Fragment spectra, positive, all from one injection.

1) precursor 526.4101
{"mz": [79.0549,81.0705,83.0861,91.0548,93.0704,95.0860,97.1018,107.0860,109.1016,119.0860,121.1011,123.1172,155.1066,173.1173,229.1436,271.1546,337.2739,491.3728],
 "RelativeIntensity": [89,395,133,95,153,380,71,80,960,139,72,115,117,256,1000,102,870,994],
 "annotation": ["C6H7+","C6H9+","C6H11+","C7H7+","C7H9+","C7H11+","C7H13+","C8H11+","C8H13+","C9H11+","C9H13+","C9H15+","C9H15O2+","C9H17O3+","C12H21O4+","C14H23O5+","C21H37O3+","C30H51O5+"]}
Composition C30H56NO6+; not identified further. Class: Glycerolipids. tR 862 s.

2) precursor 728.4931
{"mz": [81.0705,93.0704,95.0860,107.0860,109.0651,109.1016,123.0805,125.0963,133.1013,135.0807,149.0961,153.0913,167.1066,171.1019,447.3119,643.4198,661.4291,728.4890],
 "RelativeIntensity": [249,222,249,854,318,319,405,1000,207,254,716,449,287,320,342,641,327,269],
 "annotation": ["C6H9+","C7H9+","C7H11+","C8H11+","C7H9O+","C8H13+","C8H11O+","C8H13O+","C10H13+","C9H11O+","C10H13O+","C9H13O2+","C10H15O2+","C9H15O3+","C27H43O5+","C38H59O8+","","precursor"]}
Likely formula C39H66O11 ([M+NH4]+, ion C39H70NO11+). tR 868 s.
Candidates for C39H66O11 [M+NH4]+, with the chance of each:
- O-Demethylabierixin, CC(=CC(C)C(=O)O)CCC(O)CC1CC(O)C(C)C2(O1)OC(C)(C1CCC(C)(C3OC(C4OC(O)(CO)C(C)CC4C)CC3C)O1)CC2C (5%)
- C=CCOC(=O)C(C)C(OC)C(C)C1OC2(CCC(C)(C3CCC(CC)(C4OC(C5OC(O)(CO)C(C)CC5C)CC4C)O3)O2)CC(O)C1C (4%)
- CC1CC(C)C(O)(CO)OC1C1CC(C)C(C2(C)CCC(C3(C)CC(C)C4(OC(CC5CCC(C)C(C(C)C(=O)O)O5)CC(O)C4C)O3)O2)O1 (in silico) (3%)
- other (88%)

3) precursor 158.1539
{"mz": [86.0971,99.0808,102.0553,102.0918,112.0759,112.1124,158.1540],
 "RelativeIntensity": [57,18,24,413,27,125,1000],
 "annotation": ["C5H12N+","C6H11O+","","C5H12NO+","","C7H14N+","precursor"]}
Likely formula C9H19NO ([M+H]+, ion C9H20NO+). tR 869 s.
Candidates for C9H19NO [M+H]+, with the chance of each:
- N,N-dibutylformamide, CCCCN(C=O)CCCC (6%)
- N-(2-methylpropyl)pentanamide, CCCCC(=O)NCC(C)C (4%)
- other (90%)

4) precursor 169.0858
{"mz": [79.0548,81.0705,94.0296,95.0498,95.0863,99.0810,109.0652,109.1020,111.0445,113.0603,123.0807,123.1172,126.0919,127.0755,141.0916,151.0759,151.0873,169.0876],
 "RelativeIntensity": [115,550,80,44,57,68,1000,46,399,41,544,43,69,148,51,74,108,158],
 "annotation": ["C6H7+","C6H9+","","C6H7O+","C7H11+","C6H11O+","C7H9O+","","C6H7O2+","C6H9O2+","C8H11O+","","","C7H11O2+","C8H13O2+","C9H11O2+","","precursor"]}
Likely formula C9H12O3 ([M+H]+, ion C9H13O3+). tR 871 s.
Candidates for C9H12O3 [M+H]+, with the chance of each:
- 3-methyl-2-(3-oxobutyl)-2H-furan-5-one, CC(=O)CCC1OC(=O)C=C1C (40%)
- 3,5-dimethyl-5-(2-oxopropyl)furan-2-one, CC(=O)CC1(C)C=C(C)C(=O)O1 (10%)
- CC(=O)CCC1=C(C)COC1=O (in silico) (5%)
- other (45%)

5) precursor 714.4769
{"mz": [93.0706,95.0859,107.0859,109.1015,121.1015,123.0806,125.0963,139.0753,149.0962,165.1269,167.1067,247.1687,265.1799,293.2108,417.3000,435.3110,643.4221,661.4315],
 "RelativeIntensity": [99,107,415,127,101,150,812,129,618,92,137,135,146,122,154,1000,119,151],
 "annotation": ["C7H9+","C7H11+","C8H11+","C8H13+","C9H13+","C8H11O+","C8H13O+","C8H11O2+","C10H13O+","C11H17O+","C10H15O2+","","C16H25O3+","C18H29O3+","C26H41O4+","C26H43O5+","C38H59O8+","C38H61O9+"]}
Likely formula C38H64O11 ([M+NH4]+, ion C38H68NO11+). tR 880 s.

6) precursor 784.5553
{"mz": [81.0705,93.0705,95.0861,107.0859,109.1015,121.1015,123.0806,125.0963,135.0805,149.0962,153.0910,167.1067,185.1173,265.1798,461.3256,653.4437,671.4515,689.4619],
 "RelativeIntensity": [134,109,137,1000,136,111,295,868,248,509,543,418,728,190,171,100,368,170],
 "annotation": ["C6H9+","C7H9+","C7H11+","C8H11+","C8H13+","C9H13+","C8H11O+","C8H13O+","C9H11O+","C10H13O+","C9H13O2+","C10H15O2+","C10H17O3+","C16H25O3+","","C40H61O7+","C40H63O8+","C40H65O9+"]}
Likely formula C43H74O11 ([M+NH4]+, ion C43H78NO11+). tR 883 s.

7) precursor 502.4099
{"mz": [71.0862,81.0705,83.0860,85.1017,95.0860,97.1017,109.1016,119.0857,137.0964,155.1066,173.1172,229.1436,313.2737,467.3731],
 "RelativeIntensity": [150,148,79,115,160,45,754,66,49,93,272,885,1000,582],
 "annotation": ["C5H11+","C6H9+","C6H11+","C6H13+","C7H11+","C7H13+","C8H13+","C9H11+","C9H13O+","C9H15O2+","C9H17O3+","C12H21O4+","C19H37O3+","C28H51O5+"]}
Best ion formula, uncertain: C28H56NO6+. tR 890 s.

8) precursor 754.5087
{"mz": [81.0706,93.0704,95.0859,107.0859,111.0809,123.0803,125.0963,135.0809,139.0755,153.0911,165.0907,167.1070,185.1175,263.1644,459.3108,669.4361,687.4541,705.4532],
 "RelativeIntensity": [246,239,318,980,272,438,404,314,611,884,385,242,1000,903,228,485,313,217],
 "annotation": ["C6H9+","C7H9+","C7H11+","C8H11+","C7H11O+","C8H11O+","C8H13O+","C9H11O+","C8H11O2+","C9H13O2+","C10H13O2+","C10H15O2+","C10H17O3+","C16H23O3+","C28H43O5+","C40H61O8+","",""]}
Likely formula C41H68O11 ([M+NH4]+, ion C41H72NO11+). tR 892 s.

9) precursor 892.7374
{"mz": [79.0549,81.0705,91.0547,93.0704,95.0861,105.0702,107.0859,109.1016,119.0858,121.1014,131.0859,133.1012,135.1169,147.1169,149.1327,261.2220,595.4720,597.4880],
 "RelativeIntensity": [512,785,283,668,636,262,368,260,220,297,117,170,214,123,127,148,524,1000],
 "annotation": ["C6H7+","C6H9+","C7H7+","C7H9+","C7H11+","C8H9+","C8H11+","C8H13+","C9H11+","C9H13+","C10H11+","C10H13+","C10H15+","C11H15+","C11H17+","C18H29O+","C39H63O4+","C39H65O4+"]}
triacylglycerol; TG 54:8; C57H94O6; [M+NH4]+. tR 902 s.

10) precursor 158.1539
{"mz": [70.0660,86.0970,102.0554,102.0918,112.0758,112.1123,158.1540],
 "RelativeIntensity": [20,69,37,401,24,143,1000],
 "annotation": ["C4H8N+","C5H12N+","","C5H12NO+","","C7H14N+","precursor"]}
Likely formula C9H19NO ([M+H]+, ion C9H20NO+). tR 904 s.
Candidates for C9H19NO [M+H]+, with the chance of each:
- N,N-dibutylformamide, CCCCN(C=O)CCCC (6%)
- N-(2-methylpropyl)pentanamide, CCCCC(=O)NCC(C)C (4%)
- other (90%)

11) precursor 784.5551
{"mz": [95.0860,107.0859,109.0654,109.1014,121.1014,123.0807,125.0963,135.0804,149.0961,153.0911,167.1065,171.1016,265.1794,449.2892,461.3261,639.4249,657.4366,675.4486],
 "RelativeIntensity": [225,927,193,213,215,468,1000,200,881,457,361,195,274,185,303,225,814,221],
 "annotation": ["C7H11+","C8H11+","C7H9O+","C8H13+","C9H13+","C8H11O+","C8H13O+","C9H11O+","C10H13O+","C9H13O2+","C10H15O2+","C9H15O3+","","","C28H45O5+","","",""]}
Likely formula C43H74O11 ([M+NH4]+, ion C43H78NO11+). tR 910 s.

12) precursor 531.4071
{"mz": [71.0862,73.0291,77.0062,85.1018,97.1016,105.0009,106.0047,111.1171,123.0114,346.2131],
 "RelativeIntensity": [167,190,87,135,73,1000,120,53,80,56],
 "annotation": ["C5H11+","C3H5O2+","C2H5OS+","C6H13+","C7H13+","C3H5O2S+","","C8H15+","C3H7O3S+",""]}
Level 3: C30H58O5S | [M+H]+ | CCCCCCCCCCCCOC(=O)CCSCCC(=O)OCCCCCCC(O)CCCCC or isomer Chain, branch and double-bond positions are not determined. Class: Organic acids and derivatives > Carboxylic acids and derivatives. tR 918 s.

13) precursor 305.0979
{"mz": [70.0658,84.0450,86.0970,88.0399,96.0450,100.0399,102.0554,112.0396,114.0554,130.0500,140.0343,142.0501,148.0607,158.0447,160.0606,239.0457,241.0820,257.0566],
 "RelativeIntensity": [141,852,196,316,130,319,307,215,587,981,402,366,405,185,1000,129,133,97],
 "annotation": ["C4H8N+","C4H6NO+","C5H12N+","C3H6NO2+","C5H6NO+","C4H6NO2+","C4H8NO2+","C5H6NO2+","C5H8NO2+","C5H8NO3+","C6H6NO3+","C6H8NO3+","C5H10NO4+","C6H8NO4+","C6H10NO4+","","C10H13N2O5+",""]}
Composition C11H17N2O8+; not identified further. Class: Carboxylic acids and derivatives. tR 936 s.

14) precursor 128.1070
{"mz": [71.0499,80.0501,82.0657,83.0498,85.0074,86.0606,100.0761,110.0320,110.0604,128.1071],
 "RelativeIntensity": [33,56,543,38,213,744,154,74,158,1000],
 "annotation": ["C4H7O+","C5H6N+","C5H8N+","C5H7O+","","C4H8NO+","C5H10NO+","","","precursor"]}
Composition C7H14NO+; not identified further. tR 943 s.

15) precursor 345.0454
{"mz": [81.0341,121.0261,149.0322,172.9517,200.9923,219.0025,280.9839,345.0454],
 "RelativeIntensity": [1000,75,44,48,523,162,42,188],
 "annotation": ["C5H5O+","C5H6NaO2+","C5H6N2NaO2+","","C5H7NaO5P+","","","precursor"]}
[M+Na]+, C10H15N2O8P, O=P(O)(O)OCC1OC(n2cc(C)c(=O)[nH]c2=O)CC1O, Thymidine 5'-monophosphate [level 2]. Belongs to Nucleosides, nucleotides, and analogues > Pyrimidine nucleotides. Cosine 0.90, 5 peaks. tR 954 s.

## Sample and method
Organism or sample type: Streptomyces clavuligerus
Strain: ATCC 27064
Dataset: Streptomyces clavuligerus Lab
Tags: Specialized metabolites
MassIVE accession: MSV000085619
